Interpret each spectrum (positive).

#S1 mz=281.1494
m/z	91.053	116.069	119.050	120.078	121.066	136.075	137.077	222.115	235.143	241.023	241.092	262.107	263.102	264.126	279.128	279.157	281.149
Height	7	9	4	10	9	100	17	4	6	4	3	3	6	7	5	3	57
label	-	-	-	-	-	C8H10NO+	-	-	C13H19N2O2+ loss of CH2O2	-	-	-	-	-	-	-	C14H21N2O4+ (precursor)
Call: C14H21N2O4+; most likely C14H20N2O4 as [M+H]+. No structure assigned. Estimated probability 0.98. RT 0.6 min.
Chance of each structure for C14H20N2O4 [M+H]+: Tyrosyl-Valine, CC(C)C(NC(=O)C(N)Cc1ccc(O)cc1)C(=O)O 0.23; CCCC(NC(=O)C(N)Cc1ccc(O)cc1)C(=O)O (in silico) 0.06; other 0.71

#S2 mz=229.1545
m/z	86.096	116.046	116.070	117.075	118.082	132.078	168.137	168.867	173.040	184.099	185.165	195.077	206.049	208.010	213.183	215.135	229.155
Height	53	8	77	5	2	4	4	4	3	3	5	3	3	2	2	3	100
label	C5H12N+	-	C5H10NO2+	-	-	-	C10H18NO+ loss of CH3NO2	-	-	-	C10H21N2O+ loss of CO2	-	-	-	-	-	C11H21N2O3+ (precursor)
Call: C11H21N2O3+; most likely C11H20N2O3 as [M+H]+. No structure assigned. Estimated probability 0.93. RT 0.8 min.
Chance of each structure for C11H20N2O3 [M+H]+: H-Ile-Pro-OH, CCC(C)C(N)C(=O)N1CCCC1C(=O)O 0.21; Leucylproline, CC(C)CC(N)C(=O)N1CCCC1C(=O)O 0.07; other 0.72

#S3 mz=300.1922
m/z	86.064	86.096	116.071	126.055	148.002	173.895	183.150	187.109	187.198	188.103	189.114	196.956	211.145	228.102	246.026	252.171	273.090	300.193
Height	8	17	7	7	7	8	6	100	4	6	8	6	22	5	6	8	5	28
label	-	C5H12N+	C5H10NO2+	C6H8NO2+	-	-	C10H19N2O+	C8H15N2O3+	-	C7H14N3O3+	-	-	C11H19N2O2+ loss of C3H7NO2	-	-	C13H22N3O2+ loss of CH4O2	-	C14H26N3O4+ (precursor)
Call: C14H26N3O4+; most likely C14H25N3O4 as [M+H]+. No structure assigned. Estimated probability 0.95. RT 0.9 min.
Chance of each structure for C14H25N3O4 [M+H]+: Ile-Pro-Ala, CCC(C)C(N)C(=O)N1CCCC1C(=O)NC(C)C(=O)O 0.29; Leu-Pro-Ala, CC(C)CC(N)C(=O)N1CCCC1C(=O)NC(C)C(=O)O 0.11; other 0.60

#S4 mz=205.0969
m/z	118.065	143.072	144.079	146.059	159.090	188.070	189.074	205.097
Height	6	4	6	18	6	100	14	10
label	C8H8N+ loss of C3H5NO2	-	-	-	-	C11H10NO2+ loss of NH3	-	C11H13N2O2+ (precursor)
Call: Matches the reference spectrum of Tryptophan. Formula C11H12N2O2, ion [M+H]+, structure c1(CC(N)C(=O)O)c[nH]c2ccccc12. The spectrum does not separate it from O=C(O)CNCc1c[nH]c2ccccc12. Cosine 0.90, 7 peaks. RT 0.9 min.

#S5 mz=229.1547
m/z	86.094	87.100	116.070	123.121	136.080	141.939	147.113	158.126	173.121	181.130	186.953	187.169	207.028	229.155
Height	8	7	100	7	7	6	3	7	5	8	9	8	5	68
label	-	-	C5H10NO2+	-	-	-	-	-	-	-	-	-	-	C11H21N2O3+ (precursor)
Call: C11H21N2O3+; most likely C11H20N2O3 as [M+H]+. No structure assigned. Class: Carboxylic acids and derivatives. Estimated probability 0.95. RT 1.1 min.

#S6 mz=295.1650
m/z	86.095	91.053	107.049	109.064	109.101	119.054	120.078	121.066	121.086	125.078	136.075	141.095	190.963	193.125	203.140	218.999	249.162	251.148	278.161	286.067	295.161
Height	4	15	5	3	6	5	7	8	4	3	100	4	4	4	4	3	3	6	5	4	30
label	-	C7H7+	-	-	-	-	-	-	-	-	C8H10NO+	-	-	-	-	-	-	-	-	-	-
Call: [M+H]+ of C15H22N2O4. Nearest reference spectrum H-Tyr-Leu-OH, CC(C)CC(NC(=O)C(N)Cc1ccc(O)cc1)C(=O)O; the fit is partial, so an isomer is as likely. Alternative with the same formula: H-Tyr-Ile-OH (CCC(C)C(NC(=O)C(N)Cc1ccc(O)cc1)C(=O)O). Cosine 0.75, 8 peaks. RT 1.4 min.

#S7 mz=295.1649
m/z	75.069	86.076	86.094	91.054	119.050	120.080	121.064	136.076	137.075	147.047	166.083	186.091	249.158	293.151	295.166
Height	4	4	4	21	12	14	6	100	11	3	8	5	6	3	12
label	-	-	-	C7H7+	C8H7O+	C8H10N+	C8H9O+	C8H10NO+	-	-	-	-	C14H21N2O2+ loss of CH2O2	-	C15H23N2O4+ (precursor)
Call: Tentative: H-Tyr-Leu-OH (C15H22N2O4, [M+H]+), CC(C)CC(NC(=O)C(N)Cc1ccc(O)cc1)C(=O)O, or a close isomer. Could also be H-Tyr-Ile-OH (CCC(C)C(NC(=O)C(N)Cc1ccc(O)cc1)C(=O)O). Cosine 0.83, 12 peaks. RT 1.4 min.

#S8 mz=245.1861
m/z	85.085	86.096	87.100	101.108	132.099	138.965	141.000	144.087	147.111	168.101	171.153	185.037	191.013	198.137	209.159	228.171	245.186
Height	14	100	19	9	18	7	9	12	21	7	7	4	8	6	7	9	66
label	-	C5H12N+	-	-	-	-	-	-	-	C9H14NO2+ loss of C3H11NO	-	-	-	-	-	-	C12H25N2O3+ (precursor)
Call: C12H25N2O3+; most likely C12H24N2O3 as [M+H]+. No structure assigned. Estimated probability 0.90. RT 1.7 min.
Chance of each structure for C12H24N2O3 [M+H]+: Leucylleucine, CC(C)CC(N)C(=O)NC(CC(C)C)C(=O)O 0.17; H-Leu-Ile-OH, CCC(C)C(NC(=O)C(N)CC(C)C)C(=O)O 0.07; 4-methyl-2-(pentylcarbamoylamino)pentanoic acid, CCCCCNC(=O)NC(CC(C)C)C(=O)O 0.04; other 0.72

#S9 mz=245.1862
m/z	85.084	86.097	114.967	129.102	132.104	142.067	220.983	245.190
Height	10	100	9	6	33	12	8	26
label	-	C5H12N+	-	C6H13N2O+	-	-	-	-
Call: C12H25N2O3+; most likely C12H24N2O3 as [M+H]+. No structure assigned. Estimated probability 0.98. RT 1.7 min.
Chance of each structure for C12H24N2O3 [M+H]+: Leucylleucine, CC(C)CC(N)C(=O)NC(CC(C)C)C(=O)O 0.31; H-Leu-Ile-OH, CCC(C)C(NC(=O)C(N)CC(C)C)C(=O)O 0.08; H-Ile-Leu-OH, CCC(C)C(N)C(=O)NC(CC(C)C)C(=O)O 0.03; other 0.58

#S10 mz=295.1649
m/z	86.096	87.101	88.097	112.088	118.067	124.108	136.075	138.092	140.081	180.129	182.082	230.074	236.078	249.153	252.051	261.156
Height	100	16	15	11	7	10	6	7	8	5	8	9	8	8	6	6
label	C5H12N+	-	-	-	-	-	C8H10NO+	-	-	-	-	-	-	-	-	-
Call: C15H23N2O4+; most likely C15H22N2O4 as [M+H]+. No structure assigned. Estimated probability 0.96. RT 2.1 min.
Chance of each structure for C15H22N2O4 [M+H]+: H-Leu-Tyr-OH, CC(C)CC(N)C(=O)NC(Cc1ccc(O)cc1)C(=O)O 0.31; Ile-Tyr, CCC(C)C(N)C(=O)NC(Cc1ccc(O)cc1)C(=O)O 0.10; other 0.59

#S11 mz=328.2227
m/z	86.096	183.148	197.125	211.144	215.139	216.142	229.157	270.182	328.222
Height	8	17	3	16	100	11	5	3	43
label	C5H12N+	C10H19N2O+	-	C11H19N2O2+	C10H19N2O3+	-	-	-	C16H30N3O4+ (precursor)
Call: C16H30N3O4+; most likely C16H29N3O4 as [M+H]+. No structure assigned. Estimated probability 0.99. RT 2.4 min.
Chance of each structure for C16H29N3O4 [M+H]+: Ile-Pro-Val, CCC(C)C(N)C(=O)N1CCCC1C(=O)NC(C(=O)O)C(C)C 0.45; Leu-Pro-Val, CC(C)CC(N)C(=O)N1CCCC1C(=O)NC(C(=O)O)C(C)C 0.07; other 0.48

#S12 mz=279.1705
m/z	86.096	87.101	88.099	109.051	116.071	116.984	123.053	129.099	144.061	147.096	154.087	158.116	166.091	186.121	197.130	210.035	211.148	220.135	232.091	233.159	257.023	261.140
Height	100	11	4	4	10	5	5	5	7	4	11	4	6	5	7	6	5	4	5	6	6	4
label	C5H12N+	-	-	-	C5H10NO2+	-	-	-	-	-	C8H12NO2+	-	-	-	-	-	-	-	-	-	-	-
Call: C15H23N2O3+; most likely C15H22N2O3 as [M+H]+. No structure assigned. Class: Carboxylic acids and derivatives. Estimated probability 0.94. RT 2.4 min.

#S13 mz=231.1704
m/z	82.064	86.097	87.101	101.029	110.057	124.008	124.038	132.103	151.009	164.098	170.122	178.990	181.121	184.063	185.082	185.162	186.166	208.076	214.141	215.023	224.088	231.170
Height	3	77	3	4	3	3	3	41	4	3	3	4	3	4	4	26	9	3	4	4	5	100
label	C5H8N+	C5H12N+	-	-	-	-	-	-	-	-	-	-	-	-	-	-	-	-	-	-	-	C11H23N2O3+ (precursor)
Call: C11H23N2O3+; most likely C11H22N2O3 as [M+H]+. No structure assigned. Class: Carboxylic acids and derivatives. Estimated probability 0.94. RT 2.5 min.
Chance of each structure for C11H22N2O3 [M+H]+: 2-(5-aminopentanoylamino)-4-methylpentanoic acid, CC(C)CC(NC(=O)CCCCN)C(=O)O 0.21; 2-(3-isobutylureido)-3-methylpentanoic acid, CCC(C)C(NC(=O)NCC(C)C)C(=O)O 0.05; Valylleucine, CC(C)CC(NC(=O)C(N)C(C)C)C(=O)O 0.04; other 0.70

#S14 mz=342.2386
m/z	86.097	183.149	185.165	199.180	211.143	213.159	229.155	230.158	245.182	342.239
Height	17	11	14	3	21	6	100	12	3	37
label	C5H12N+	C10H19N2O+	-	-	C11H19N2O2+	-	C11H21N2O3+	-	-	C17H32N3O4+ (precursor)
Call: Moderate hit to diprotin A, C(NC(=O)C1CCCN1C(=O)C(N)C(C)CC)(C(=O)O)C(C)CC; C17H31N3O4 as [M+H]+. The formula is firmer than the structure. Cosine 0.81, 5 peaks. RT 2.5 min.

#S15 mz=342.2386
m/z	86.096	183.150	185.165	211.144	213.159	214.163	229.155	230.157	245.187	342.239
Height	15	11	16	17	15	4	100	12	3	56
label	C5H12N+	C10H19N2O+	-	C11H19N2O2+	-	-	C11H21N2O3+	-	-	C17H32N3O4+ (precursor)
Call: Tentative: diprotin A (C17H31N3O4, [M+H]+), CCC(C)C(N)C(=O)N1CCCC1C(=O)NC(C(=O)O)C(C)CC, or a close isomer. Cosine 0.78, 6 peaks. RT 2.5 min.

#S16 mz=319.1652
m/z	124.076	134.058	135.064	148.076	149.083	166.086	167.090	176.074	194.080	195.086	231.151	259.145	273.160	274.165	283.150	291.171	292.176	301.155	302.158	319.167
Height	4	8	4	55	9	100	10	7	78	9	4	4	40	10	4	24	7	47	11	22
label	-	-	-	C9H10NO+	-	C9H12NO2+	-	-	C10H12NO3+	-	-	C15H19N2O2+ loss of C2H4O2	C16H21N2O2+ loss of CH2O2	-	-	C16H23N2O3+ loss of CO	-	C17H21N2O3+ loss of H2O	-	C17H23N2O4+ (precursor)
Call: C17H23N2O4+; most likely C17H22N2O4 as [M+H]+. No structure assigned. Estimated probability 0.96. RT 2.8 min.

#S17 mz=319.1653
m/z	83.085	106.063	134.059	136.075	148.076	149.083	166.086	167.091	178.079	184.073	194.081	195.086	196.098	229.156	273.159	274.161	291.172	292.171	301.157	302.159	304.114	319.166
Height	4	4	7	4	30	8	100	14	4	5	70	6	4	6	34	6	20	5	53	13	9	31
label	C6H11+	-	C8H8NO+	C8H10NO+	C9H10NO+	-	C9H12NO2+	-	-	-	C10H12NO3+	-	C10H14NO3+	-	C16H21N2O2+ loss of CH2O2	-	C16H23N2O3+ loss of CO	-	-	-	-	-
Call: C17H23N2O4+; most likely C17H22N2O4 as [M+H]+. No structure assigned. Estimated probability 0.93. RT 2.8 min.

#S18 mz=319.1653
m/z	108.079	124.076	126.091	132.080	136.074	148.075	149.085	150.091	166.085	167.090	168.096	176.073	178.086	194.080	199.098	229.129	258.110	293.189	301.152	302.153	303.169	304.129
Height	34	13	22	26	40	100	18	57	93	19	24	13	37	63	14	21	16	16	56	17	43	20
label	-	C7H10NO+	C7H12NO+	C9H10N+	-	C9H10NO+	-	C9H12NO+	C9H12NO2+	-	-	-	C10H12NO2+	C10H12NO3+	C13H13NO+•	-	-	-	C17H21N2O3+ loss of H2O	-	-	-
Call: C17H23N2O4+; most likely C17H22N2O4 as [M+H]+. No structure assigned. Estimated probability 0.77. RT 2.8 min.

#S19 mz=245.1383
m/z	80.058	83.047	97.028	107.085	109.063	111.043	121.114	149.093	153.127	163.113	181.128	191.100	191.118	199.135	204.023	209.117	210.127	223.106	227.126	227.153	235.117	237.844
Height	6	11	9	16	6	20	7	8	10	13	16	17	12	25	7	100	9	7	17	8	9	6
label	-	-	C5H5O2+	C8H11+	-	C6H7O2+	-	-	C10H17O+ loss of C2H4O4	C11H15O+ loss of CH6O4	-	-	-	-	-	C12H17O3+ loss of 2 H2O	-	-	C12H19O4+ loss of H2O	-	-	-
Call: Composition C12H21O5+; not identified further. Estimated probability 0.95. RT 2.9 min.

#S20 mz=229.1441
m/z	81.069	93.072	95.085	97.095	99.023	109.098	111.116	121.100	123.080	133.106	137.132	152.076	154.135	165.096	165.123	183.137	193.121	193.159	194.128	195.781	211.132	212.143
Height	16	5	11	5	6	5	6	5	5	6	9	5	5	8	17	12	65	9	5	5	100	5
label	C6H9+	-	C7H11+	-	-	-	C8H15+	-	C8H11O+	-	C10H17+ loss of C2H4O4	-	-	-	-	C11H19O2+ loss of CH2O2	C12H17O2+ loss of 2 H2O	-	-	-	C12H19O3+ loss of H2O	-
Call: Composition C12H21O4+; not identified further. Estimated probability 0.99. RT 3.4 min.

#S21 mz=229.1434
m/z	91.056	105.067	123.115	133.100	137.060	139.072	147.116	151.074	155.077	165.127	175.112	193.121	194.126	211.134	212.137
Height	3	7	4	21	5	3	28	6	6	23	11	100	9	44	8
label	-	-	-	C10H13+ loss of C2H8O4	-	-	C11H15+ loss of CH6O4	C9H11O2+ loss of C3H10O2	-	C11H17O+ loss of CH2O2 + H2O	C12H15O+ loss of 3 H2O	C12H17O2+ loss of 2 H2O	-	C12H19O3+ loss of H2O	-
Call: C12H21O4+; most likely C12H20O4 as [M+H]+. No structure assigned. Estimated probability 0.86. RT 3.4 min.

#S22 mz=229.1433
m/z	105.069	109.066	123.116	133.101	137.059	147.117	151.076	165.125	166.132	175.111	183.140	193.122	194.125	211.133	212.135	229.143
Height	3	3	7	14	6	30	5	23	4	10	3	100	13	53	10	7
label	C8H9+	-	-	C10H13+ loss of C2H8O4	-	C11H15+ loss of CH6O4	-	-	-	C12H15O+ loss of 3 H2O	-	C12H17O2+ loss of 2 H2O	-	C12H19O3+ loss of H2O	-	C12H21O4+ (precursor)
Call: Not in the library, but it fragments like Palitantin (CCCC=CC=CC1CC(=O)C(O)C(O)C1CO) offset by -26.0157 = -C2H2. 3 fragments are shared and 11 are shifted. Ion C12H21O4+, neutral C12H20O4. Treat the relationship as a lead only. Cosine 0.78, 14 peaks. RT 3.5 min.

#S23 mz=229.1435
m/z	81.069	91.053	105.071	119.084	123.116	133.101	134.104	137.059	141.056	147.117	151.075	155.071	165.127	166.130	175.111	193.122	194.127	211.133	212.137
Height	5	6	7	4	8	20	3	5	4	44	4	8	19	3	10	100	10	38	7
label	-	C7H7+	C8H9+	-	-	C10H13+ loss of C2H8O4	-	-	-	C11H15+ loss of CH6O4	-	-	C11H17O+ loss of CH2O2 + H2O	-	C12H15O+ loss of 3 H2O	C12H17O2+ loss of 2 H2O	-	C12H19O3+ loss of H2O	-
Call: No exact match. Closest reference: Palitantin, CCCC=CC=CC1CC(=O)C(O)C(O)C1CO ([M+H]+ 255.1591), shifted by -26.0157 (-C2H2). 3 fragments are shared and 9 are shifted. So [M+H]+ of C12H20O4. The scaffold is a hypothesis. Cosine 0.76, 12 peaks. RT 3.5 min.

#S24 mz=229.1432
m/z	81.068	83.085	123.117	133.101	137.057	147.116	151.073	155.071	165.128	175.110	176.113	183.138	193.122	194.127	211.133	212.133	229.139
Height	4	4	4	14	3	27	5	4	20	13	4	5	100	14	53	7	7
label	-	C6H11+	C9H15+	-	-	-	-	-	-	-	-	C11H19O2+ loss of CH2O2	C12H17O2+ loss of 2 H2O	-	C12H19O3+ loss of H2O	-	-
Call: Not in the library, but it fragments like delta-Undecalactone (CCCCCCC1CCCC(=O)O1) offset by +43.9898 = +CO2. 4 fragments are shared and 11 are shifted. Formula C12H20O4, [M+H]+. The formula is firmer than the structure. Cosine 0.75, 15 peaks. RT 3.5 min.

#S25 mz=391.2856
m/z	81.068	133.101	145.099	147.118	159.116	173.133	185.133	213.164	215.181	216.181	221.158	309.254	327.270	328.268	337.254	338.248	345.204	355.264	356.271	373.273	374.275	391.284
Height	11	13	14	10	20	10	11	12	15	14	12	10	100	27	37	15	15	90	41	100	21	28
label	-	C10H13+	-	-	C12H15+	C13H17+	C14H17+	C16H21+	C16H23+	-	-	-	C23H35O+ loss of CH2O2 + H2O	-	C24H33O+ loss of 3 H2O	-	-	C24H35O2+ loss of 2 H2O	-	C24H37O3+ loss of H2O	-	C24H39O4+ (precursor)
Call: Composition C24H39O4+; not identified further. Class: Steroids and steroid derivatives. Estimated probability 1.00. RT 3.7 min.
